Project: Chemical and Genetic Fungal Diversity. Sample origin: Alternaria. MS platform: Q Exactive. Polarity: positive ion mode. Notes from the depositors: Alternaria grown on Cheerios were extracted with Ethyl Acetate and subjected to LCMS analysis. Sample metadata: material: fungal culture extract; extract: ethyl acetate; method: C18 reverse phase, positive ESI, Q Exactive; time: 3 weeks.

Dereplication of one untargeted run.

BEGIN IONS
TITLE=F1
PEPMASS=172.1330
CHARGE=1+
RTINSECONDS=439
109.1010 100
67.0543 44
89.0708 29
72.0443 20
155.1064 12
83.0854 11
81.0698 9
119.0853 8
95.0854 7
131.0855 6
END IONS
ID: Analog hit: FA 9:2 | [M+H]+ | delta +17.0265 | +H3N. That gives C9H18NO2+. The scaffold is a hypothesis.
Peak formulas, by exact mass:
- 155.1064 C9H15O2+ (loss of NH3)
- 119.0853 C9H11+ (loss of 2 H2O + NH3)
- 109.1010 C8H13+ (loss of CH5NO2)
- 95.0854 C7H11+ (loss of C2H7NO2)
- 83.0854 C6H11+ (loss of C3H7NO2)
- 81.0698 C6H9+ (loss of C3H9NO2)
- 67.0543 C5H7+

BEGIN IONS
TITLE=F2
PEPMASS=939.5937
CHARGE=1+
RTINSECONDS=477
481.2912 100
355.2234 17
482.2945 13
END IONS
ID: C56H84NaO10+; most likely C28H42O5 as [2M+Na]+. No structure assigned. This ion alone may not settle the call. Estimated probability 0.90.
Peak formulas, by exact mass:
- 481.2912 C28H42NaO5+
- 355.2234 C21H32NaO3+

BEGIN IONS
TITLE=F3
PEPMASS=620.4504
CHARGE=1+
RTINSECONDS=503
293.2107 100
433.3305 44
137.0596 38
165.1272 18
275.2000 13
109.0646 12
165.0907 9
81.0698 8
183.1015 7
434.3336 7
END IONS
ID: C36H62NO7+; most likely C36H58O7 as [M+NH4]+. No structure assigned. Estimated probability 0.75.
Peak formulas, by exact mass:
- 433.3305 C27H45O4+
- 293.2107 C18H29O3+
- 275.2000 C18H27O2+
- 183.1015 C10H15O3+
- 165.1272 C11H17O+
- 165.0907 C10H13O2+
- 137.0596 C8H9O2+
- 109.0646 C7H9O+
- 81.0698 C6H9+

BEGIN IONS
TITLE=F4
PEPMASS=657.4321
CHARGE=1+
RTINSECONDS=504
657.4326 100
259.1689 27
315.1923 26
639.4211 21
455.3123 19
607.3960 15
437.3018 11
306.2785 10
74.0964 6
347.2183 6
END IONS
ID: C37H62NaO8+; most likely C37H62O8 as [M+Na]+. No structure assigned. Estimated probability 0.94.
Peak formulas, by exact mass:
- 657.4326 C37H62NaO8+ precursor
- 639.4211 C37H60NaO7+ (loss of H2O)
- 455.3123 C27H44NaO4+
- 437.3018 C27H42NaO3+
- 347.2183 C19H32NaO4+
- 315.1923 C18H28NaO3+
- 259.1689 C17H23O2+

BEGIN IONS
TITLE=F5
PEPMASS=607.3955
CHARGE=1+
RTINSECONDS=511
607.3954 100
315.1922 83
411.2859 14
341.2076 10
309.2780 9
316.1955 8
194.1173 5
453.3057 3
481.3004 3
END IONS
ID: The ion is C36H56NaO6+. This ion alone may not settle the call. Estimated probability 0.97.
Peak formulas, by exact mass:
- 607.3954 C36H56NaO6+ precursor
- 411.2859 C25H40NaO3+
- 341.2076 C20H30NaO3+
- 315.1922 C18H28NaO3+
- 309.2780 C20H37O2+
